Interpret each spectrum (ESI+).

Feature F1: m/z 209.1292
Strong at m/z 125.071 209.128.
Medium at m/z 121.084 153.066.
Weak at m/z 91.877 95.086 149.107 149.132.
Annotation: The ion is C11H17N2O2+. It comes off at 1408 s.
Peak assignments: 209.128: C11H17N2O2+ (precursor); 153.066: C7H9N2O2+ loss of C4H8; 149.107: C9H13N2+ loss of C2H4O2; 125.071: C6H9N2O+ loss of C5H8O; 95.086: C7H11+

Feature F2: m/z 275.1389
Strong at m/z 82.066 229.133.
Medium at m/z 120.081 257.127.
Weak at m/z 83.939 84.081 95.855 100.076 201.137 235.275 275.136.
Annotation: C15H19N2O3+; most likely C15H18N2O3 as [M+H]+. No structure assigned. It comes off at 1409 s.
Peak assignments: 275.136: C15H19N2O3+ (precursor); 257.127: C15H17N2O2+ loss of H2O; 229.133: C14H17N2O+ loss of CH2O2; 120.081: C8H10N+; 100.076: C5H10NO+; 82.066: C5H8N+

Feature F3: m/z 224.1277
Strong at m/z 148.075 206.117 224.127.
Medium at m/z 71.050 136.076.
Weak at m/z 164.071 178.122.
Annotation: The ion is C12H18NO3+. It comes off at 1410 s.
Peak assignments: 224.127: C12H18NO3+ (precursor); 206.117: C12H16NO2+ loss of H2O; 178.122: C11H16NO+ loss of CH2O2; 164.071: C9H10NO2+ loss of C3H8O; 148.075: C9H10NO+ loss of C3H8O2; 136.076: C8H10NO+ loss of C4H8O2; 71.050: C4H7O+

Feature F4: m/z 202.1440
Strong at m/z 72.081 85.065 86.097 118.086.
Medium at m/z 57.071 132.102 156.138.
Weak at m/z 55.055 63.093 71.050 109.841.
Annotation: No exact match. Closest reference: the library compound, CCCC(NC(=O)CC)C(=O)O ([M+H]+ 174.1125), shifted by +28.0313 (+C2H4). (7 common, 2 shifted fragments) That gives C10H19NO3 ([M+H]+). The link is tentative. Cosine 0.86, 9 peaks. It comes off at 1410 s.
Peak assignments: 156.138: C9H18NO+ loss of CH2O2; 132.102: C6H14NO2+ loss of C4H6O; 118.086: C5H12NO2+ loss of C5H8O; 86.097: C5H12N+; 85.065: C5H9O+; 72.081: C4H10N+; 71.050: C4H7O+; 57.071: C4H9+; 55.055: C4H7+

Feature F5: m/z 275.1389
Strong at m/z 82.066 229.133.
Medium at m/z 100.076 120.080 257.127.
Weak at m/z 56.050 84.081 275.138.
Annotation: C15H19N2O3+; most likely C15H18N2O3 as [M+H]+. No structure assigned. It comes off at 1411 s.
Peak assignments: 275.138: C15H19N2O3+ (precursor); 257.127: C15H17N2O2+ loss of H2O; 229.133: C14H17N2O+ loss of CH2O2; 120.080: C8H10N+; 100.076: C5H10NO+; 84.081: C5H10N+; 82.066: C5H8N+

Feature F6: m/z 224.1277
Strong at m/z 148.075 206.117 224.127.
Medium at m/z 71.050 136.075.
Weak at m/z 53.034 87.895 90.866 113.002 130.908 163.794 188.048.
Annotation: The ion is C12H18NO3+. It comes off at 1411 s.
Peak assignments: 224.127: C12H18NO3+ (precursor); 206.117: C12H16NO2+ loss of H2O; 148.075: C9H10NO+ loss of C3H8O2; 136.075: C8H10NO+ loss of C4H8O2; 71.050: C4H7O+

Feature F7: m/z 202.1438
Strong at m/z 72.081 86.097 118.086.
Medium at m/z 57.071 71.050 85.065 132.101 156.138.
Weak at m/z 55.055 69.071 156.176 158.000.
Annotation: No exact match. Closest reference: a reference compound, CCCC(NC(=O)CC)C(=O)O ([M+H]+ 174.1125), shifted by +28.0313 (+C2H4). 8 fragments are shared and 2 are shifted. That gives C10H19NO3 ([M+H]+). The formula is firmer than the structure. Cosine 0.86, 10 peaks. It comes off at 1411 s.
Peak assignments: 156.138: C9H18NO+ loss of CH2O2; 132.101: C6H14NO2+ loss of C4H6O; 118.086: C5H12NO2+ loss of C5H8O; 86.097: C5H12N+; 85.065: C5H9O+; 72.081: C4H10N+; 71.050: C4H7O+; 69.071: C5H9+; 57.071: C4H9+; 55.055: C4H7+

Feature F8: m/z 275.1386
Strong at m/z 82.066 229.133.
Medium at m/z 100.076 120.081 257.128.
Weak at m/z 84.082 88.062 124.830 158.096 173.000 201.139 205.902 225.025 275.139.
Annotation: C15H19N2O3+; most likely C15H18N2O3 as [M+H]+. No structure assigned. Class: Carboxylic acids and derivatives. It comes off at 1412 s.
Peak assignments: 275.139: C15H19N2O3+ (precursor); 257.128: C15H17N2O2+ loss of H2O; 229.133: C14H17N2O+ loss of CH2O2; 120.081: C8H10N+; 100.076: C5H10NO+; 82.066: C5H8N+

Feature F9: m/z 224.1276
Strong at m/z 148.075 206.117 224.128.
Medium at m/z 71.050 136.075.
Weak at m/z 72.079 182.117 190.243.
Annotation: The ion is C12H18NO3+. It comes off at 1412 s.
Peak assignments: 224.128: C12H18NO3+ (precursor); 206.117: C12H16NO2+ loss of H2O; 182.117: C10H16NO2+ loss of C2H2O; 148.075: C9H10NO+ loss of C3H8O2; 136.075: C8H10NO+ loss of C4H8O2; 71.050: C4H7O+

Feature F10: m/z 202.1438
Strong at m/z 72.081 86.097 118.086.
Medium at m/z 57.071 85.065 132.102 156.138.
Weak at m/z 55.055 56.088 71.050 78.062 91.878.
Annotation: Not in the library, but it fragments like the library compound (CCCC(NC(=O)CC)C(=O)O) offset by +28.0313 = +C2H4. (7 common, 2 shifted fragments) That gives C10H19NO3 ([M+H]+). Treat the relationship as a lead only. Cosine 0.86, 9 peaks. It comes off at 1413 s.
Peak assignments: 156.138: C9H18NO+ loss of CH2O2; 132.102: C6H14NO2+ loss of C4H6O; 118.086: C5H12NO2+ loss of C5H8O; 86.097: C5H12N+; 85.065: C5H9O+; 72.081: C4H10N+; 71.050: C4H7O+; 57.071: C4H9+; 55.055: C4H7+

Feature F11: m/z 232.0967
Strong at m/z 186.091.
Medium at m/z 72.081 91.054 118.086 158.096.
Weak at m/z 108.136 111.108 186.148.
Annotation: The ion is C13H14NO3+. It comes off at 1413 s.
Peak assignments: 186.091: C12H12NO+ loss of CH2O2; 158.096: C11H12N+ loss of C2H2O3; 91.054: C7H7+

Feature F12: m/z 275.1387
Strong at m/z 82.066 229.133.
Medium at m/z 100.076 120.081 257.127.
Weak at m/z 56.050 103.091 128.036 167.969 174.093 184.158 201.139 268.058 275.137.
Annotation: C15H19N2O3+; most likely C15H18N2O3 as [M+H]+. No structure assigned. It comes off at 1413 s.
Peak assignments: 275.137: C15H19N2O3+ (precursor); 257.127: C15H17N2O2+ loss of H2O; 229.133: C14H17N2O+ loss of CH2O2; 120.081: C8H10N+; 100.076: C5H10NO+; 82.066: C5H8N+

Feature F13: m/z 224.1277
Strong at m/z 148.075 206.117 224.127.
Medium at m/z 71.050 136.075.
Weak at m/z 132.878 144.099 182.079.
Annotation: The ion is C12H18NO3+. It comes off at 1414 s.
Peak assignments: 224.127: C12H18NO3+ (precursor); 206.117: C12H16NO2+ loss of H2O; 148.075: C9H10NO+ loss of C3H8O2; 136.075: C8H10NO+ loss of C4H8O2; 71.050: C4H7O+

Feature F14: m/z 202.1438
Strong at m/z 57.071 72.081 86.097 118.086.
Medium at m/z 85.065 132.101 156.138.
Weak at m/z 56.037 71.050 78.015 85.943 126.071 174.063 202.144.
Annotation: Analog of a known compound (CCCC(NC(=O)CC)C(=O)O); mass difference +28.0313, +C2H4. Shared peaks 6, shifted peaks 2. So [M+H]+ of C10H19NO3. The formula is firmer than the structure. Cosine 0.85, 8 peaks. It comes off at 1414 s.
Peak assignments: 202.144: C10H20NO3+ (precursor); 156.138: C9H18NO+ loss of CH2O2; 132.101: C6H14NO2+ loss of C4H6O; 118.086: C5H12NO2+ loss of C5H8O; 86.097: C5H12N+; 85.065: C5H9O+; 72.081: C4H10N+; 71.050: C4H7O+; 57.071: C4H9+

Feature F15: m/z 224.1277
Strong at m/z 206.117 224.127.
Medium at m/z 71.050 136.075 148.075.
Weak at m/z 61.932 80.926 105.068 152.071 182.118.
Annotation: The ion is C12H18NO3+. It comes off at 1415 s.
Peak assignments: 224.127: C12H18NO3+ (precursor); 206.117: C12H16NO2+ loss of H2O; 182.118: C10H16NO2+ loss of C2H2O; 152.071: C8H10NO2+ loss of C4H8O; 148.075: C9H10NO+ loss of C3H8O2; 136.075: C8H10NO+ loss of C4H8O2; 105.068: C8H9+; 71.050: C4H7O+

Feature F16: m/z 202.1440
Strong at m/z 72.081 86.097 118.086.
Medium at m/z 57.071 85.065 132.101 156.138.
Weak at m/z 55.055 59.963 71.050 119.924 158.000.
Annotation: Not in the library, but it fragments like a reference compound (CCCC(NC(=O)CC)C(=O)O) offset by +28.0313 = +C2H4. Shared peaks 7, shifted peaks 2. Ion C10H20NO3+, neutral C10H19NO3. The scaffold is a hypothesis. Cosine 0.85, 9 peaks. It comes off at 1415 s.
Peak assignments: 156.138: C9H18NO+ loss of CH2O2; 132.101: C6H14NO2+ loss of C4H6O; 118.086: C5H12NO2+ loss of C5H8O; 86.097: C5H12N+; 85.065: C5H9O+; 72.081: C4H10N+; 71.050: C4H7O+; 57.071: C4H9+; 55.055: C4H7+

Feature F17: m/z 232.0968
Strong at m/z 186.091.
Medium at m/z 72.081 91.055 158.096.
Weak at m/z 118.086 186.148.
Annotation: The ion is C13H14NO3+. It comes off at 1416 s.
Peak assignments: 186.091: C12H12NO+ loss of CH2O2; 158.096: C11H12N+ loss of C2H2O3; 91.055: C7H7+

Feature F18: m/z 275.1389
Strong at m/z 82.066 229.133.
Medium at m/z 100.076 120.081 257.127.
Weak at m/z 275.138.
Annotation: C15H19N2O3+; most likely C15H18N2O3 as [M+H]+. No structure assigned. It comes off at 1416 s.
Peak assignments: 275.138: C15H19N2O3+ (precursor); 257.127: C15H17N2O2+ loss of H2O; 229.133: C14H17N2O+ loss of CH2O2; 120.081: C8H10N+; 100.076: C5H10NO+; 82.066: C5H8N+

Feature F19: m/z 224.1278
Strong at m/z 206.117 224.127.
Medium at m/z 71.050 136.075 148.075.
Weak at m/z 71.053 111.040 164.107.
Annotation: The ion is C12H18NO3+. It comes off at 1416 s.
Peak assignments: 224.127: C12H18NO3+ (precursor); 206.117: C12H16NO2+ loss of H2O; 164.107: C10H14NO+ loss of C2H4O2; 148.075: C9H10NO+ loss of C3H8O2; 136.075: C8H10NO+ loss of C4H8O2; 71.050: C4H7O+

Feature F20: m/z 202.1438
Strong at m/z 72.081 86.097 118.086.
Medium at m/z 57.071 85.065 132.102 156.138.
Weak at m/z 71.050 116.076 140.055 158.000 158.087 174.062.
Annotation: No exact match. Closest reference: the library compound, CCCC(NC(=O)CC)C(=O)O ([M+H]+ 174.1125), shifted by +28.0313 (+C2H4). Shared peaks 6, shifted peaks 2. So [M+H]+ of C10H19NO3. Treat the relationship as a lead only. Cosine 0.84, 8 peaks. It comes off at 1417 s.
Peak assignments: 156.138: C9H18NO+ loss of CH2O2; 132.102: C6H14NO2+ loss of C4H6O; 118.086: C5H12NO2+ loss of C5H8O; 86.097: C5H12N+; 85.065: C5H9O+; 72.081: C4H10N+; 71.050: C4H7O+; 57.071: C4H9+

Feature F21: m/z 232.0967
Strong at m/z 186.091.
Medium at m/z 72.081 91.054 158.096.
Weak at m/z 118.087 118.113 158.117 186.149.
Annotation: The ion is C13H14NO3+. It comes off at 1417 s.
Peak assignments: 186.091: C12H12NO+ loss of CH2O2; 158.096: C11H12N+ loss of C2H2O3; 91.054: C7H7+

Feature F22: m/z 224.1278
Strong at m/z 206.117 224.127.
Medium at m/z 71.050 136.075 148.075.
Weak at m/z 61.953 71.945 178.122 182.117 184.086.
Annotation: The ion is C12H18NO3+. It comes off at 1418 s.
Peak assignments: 224.127: C12H18NO3+ (precursor); 206.117: C12H16NO2+ loss of H2O; 182.117: C10H16NO2+ loss of C2H2O; 178.122: C11H16NO+ loss of CH2O2; 148.075: C9H10NO+ loss of C3H8O2; 136.075: C8H10NO+ loss of C4H8O2; 71.050: C4H7O+

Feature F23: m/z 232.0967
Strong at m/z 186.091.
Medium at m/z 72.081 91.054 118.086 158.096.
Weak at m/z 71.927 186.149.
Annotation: The ion is C13H14NO3+. It comes off at 1418 s.
Peak assignments: 186.091: C12H12NO+ loss of CH2O2; 158.096: C11H12N+ loss of C2H2O3; 91.054: C7H7+

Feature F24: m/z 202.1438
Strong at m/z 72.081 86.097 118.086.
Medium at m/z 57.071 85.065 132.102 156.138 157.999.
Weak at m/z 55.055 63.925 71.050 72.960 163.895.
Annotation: Level 3: related to the [M+H]+ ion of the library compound, CCCC(NC(=O)CC)C(=O)O, with +C2H4 (+28.0313 Da). 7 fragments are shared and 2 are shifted. Formula C10H19NO3, [M+H]+. The scaffold is a hypothesis. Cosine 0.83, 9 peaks. It comes off at 1418 s.
Peak assignments: 156.138: C9H18NO+ loss of CH2O2; 132.102: C6H14NO2+ loss of C4H6O; 118.086: C5H12NO2+ loss of C5H8O; 86.097: C5H12N+; 85.065: C5H9O+; 72.081: C4H10N+; 71.050: C4H7O+; 57.071: C4H9+; 55.055: C4H7+

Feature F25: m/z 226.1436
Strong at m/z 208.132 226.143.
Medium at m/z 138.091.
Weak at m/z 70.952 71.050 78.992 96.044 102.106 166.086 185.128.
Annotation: C12H20NO3+; most likely C12H19NO3 as [M+H]+. No structure assigned. It comes off at 1419 s.
Peak assignments: 226.143: C12H20NO3+ (precursor); 208.132: C12H18NO2+ loss of H2O; 166.086: C9H12NO2+ loss of C3H8O; 138.091: C8H12NO+ loss of C4H8O2; 96.044: C5H6NO+; 71.050: C4H7O+

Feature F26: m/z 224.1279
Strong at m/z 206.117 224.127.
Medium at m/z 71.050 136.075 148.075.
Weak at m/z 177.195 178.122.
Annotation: The ion is C12H18NO3+. It comes off at 1419 s.
Peak assignments: 224.127: C12H18NO3+ (precursor); 206.117: C12H16NO2+ loss of H2O; 178.122: C11H16NO+ loss of CH2O2; 148.075: C9H10NO+ loss of C3H8O2; 136.075: C8H10NO+ loss of C4H8O2; 71.050: C4H7O+

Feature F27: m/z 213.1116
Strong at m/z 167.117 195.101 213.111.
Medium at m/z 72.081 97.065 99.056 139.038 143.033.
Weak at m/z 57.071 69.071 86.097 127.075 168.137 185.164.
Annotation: C11H17O4+; most likely C11H16O4 as [M+H]+. No structure assigned. It comes off at 1420 s.
Possible structures for C11H16O4 [M+H]+ (probability): 3-hydroxy-6-(hydroxymethyl)-2-pentylpyran-4-one, CCCCCc1oc(CO)cc(=O)c1O, p=5%; 4-(hydroxymethyl)-2-pentylfuran-3-carboxylic acid, CCCCCc1occ(CO)c1C(=O)O, p=5%; 3-hydroxy-2-(1-hydroxypentyl)-6-methylpyran-4-one, CCCCC(O)c1oc(C)cc(=O)c1O, p=4%; something else, p=86%
Peak assignments: 213.111: C11H17O4+ (precursor); 195.101: C11H15O3+ loss of H2O; 143.033: C6H7O4+ loss of C5H10; 139.038: C7H7O3+ loss of C4H10O; 127.075: C7H11O2+ loss of C4H6O2; 97.065: C6H9O+; 69.071: C5H9+; 57.071: C4H9+

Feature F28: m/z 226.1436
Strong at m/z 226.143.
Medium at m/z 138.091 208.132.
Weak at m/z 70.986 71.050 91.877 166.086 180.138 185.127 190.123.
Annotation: C12H20NO3+; most likely C12H19NO3 as [M+H]+. No structure assigned. It comes off at 1421 s.
Peak assignments: 226.143: C12H20NO3+ (precursor); 208.132: C12H18NO2+ loss of H2O; 190.123: C12H16NO+ loss of 2 H2O; 180.138: C11H18NO+ loss of CH2O2; 166.086: C9H12NO2+ loss of C3H8O; 138.091: C8H12NO+ loss of C4H8O2; 71.050: C4H7O+

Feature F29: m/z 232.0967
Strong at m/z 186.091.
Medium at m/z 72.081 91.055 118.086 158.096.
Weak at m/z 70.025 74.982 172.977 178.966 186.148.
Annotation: The ion is C13H14NO3+. It comes off at 1421 s.
Peak assignments: 186.091: C12H12NO+ loss of CH2O2; 158.096: C11H12N+ loss of C2H2O3; 91.055: C7H7+

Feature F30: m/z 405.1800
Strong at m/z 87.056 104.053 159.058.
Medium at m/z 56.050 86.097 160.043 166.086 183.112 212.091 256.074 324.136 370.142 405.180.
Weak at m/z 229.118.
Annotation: C16H29N4O6S+; most likely C16H28N4O6S as [M+H]+. No structure assigned. It comes off at 1422 s.
Possible structures for C16H28N4O6S [M+H]+ (probability): CSCCC(NC=O)C(=O)NC(CC(N)=O)C(=O)NC(CC(C)C)C(=O)O (in silico), p=9%; CCC(C)C(NC(=O)C(CC(N)=O)NC(=O)C(CCSC)NC=O)C(=O)O (in silico), p=3%; something else, p=88%
Peak assignments: 405.180: C16H29N4O6S+ (precursor); 370.142: C16H24N3O5S+ loss of H2O + NH3; 324.136: C15H22N3O3S+ loss of CH7NO3; 256.074: C10H14N3O3S+; 229.118: C10H17N2O4+; 212.091: C10H14NO4+; 183.112: C9H15N2O2+; 166.086: C9H12NO2+; 160.043: C6H10NO2S+; 159.058: C6H11N2OS+; 104.053: C4H10NS+; 87.056: C3H7N2O+; 86.097: C5H12N+; 56.050: C3H6N+

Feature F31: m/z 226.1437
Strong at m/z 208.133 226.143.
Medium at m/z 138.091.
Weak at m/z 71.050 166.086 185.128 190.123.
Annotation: C12H20NO3+; most likely C12H19NO3 as [M+H]+. No structure assigned. It comes off at 1422 s.
Peak assignments: 226.143: C12H20NO3+ (precursor); 208.133: C12H18NO2+ loss of H2O; 190.123: C12H16NO+ loss of 2 H2O; 166.086: C9H12NO2+ loss of C3H8O; 138.091: C8H12NO+ loss of C4H8O2; 71.050: C4H7O+

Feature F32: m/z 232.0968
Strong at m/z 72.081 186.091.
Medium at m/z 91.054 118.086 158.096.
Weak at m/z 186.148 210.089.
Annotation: The ion is C13H14NO3+. It comes off at 1422 s.
Peak assignments: 186.091: C12H12NO+ loss of CH2O2; 158.096: C11H12N+ loss of C2H2O3; 91.054: C7H7+

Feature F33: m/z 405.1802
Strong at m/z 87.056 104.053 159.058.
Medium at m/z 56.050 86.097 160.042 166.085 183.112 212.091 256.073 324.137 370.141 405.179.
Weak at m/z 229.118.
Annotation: C16H29N4O6S+; most likely C16H28N4O6S as [M+H]+. No structure assigned. Class: Polypeptides. It comes off at 1423 s.
Possible structures for C16H28N4O6S [M+H]+ (probability): CSCCC(NC=O)C(=O)NC(CC(N)=O)C(=O)NC(CC(C)C)C(=O)O (in silico), p=9%; CCC(C)C(NC(=O)C(CC(N)=O)NC(=O)C(CCSC)NC=O)C(=O)O (in silico), p=3%; something else, p=88%
Peak assignments: 405.179: C16H29N4O6S+ (precursor); 370.141: C16H24N3O5S+ loss of H2O + NH3; 324.137: C15H22N3O3S+ loss of CH7NO3; 256.073: C10H14N3O3S+; 229.118: C10H17N2O4+; 212.091: C10H14NO4+; 183.112: C9H15N2O2+; 166.085: C9H12NO2+; 160.042: C6H10NO2S+; 159.058: C6H11N2OS+; 104.053: C4H10NS+; 87.056: C3H7N2O+; 86.097: C5H12N+; 56.050: C3H6N+

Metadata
Organism or sample type: Streptomyces coelicolor
Mass spectrometer: Diones UltiMate 3000
Preparation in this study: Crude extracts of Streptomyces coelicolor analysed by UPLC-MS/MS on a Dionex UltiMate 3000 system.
Title: Streptomyces data August 2019
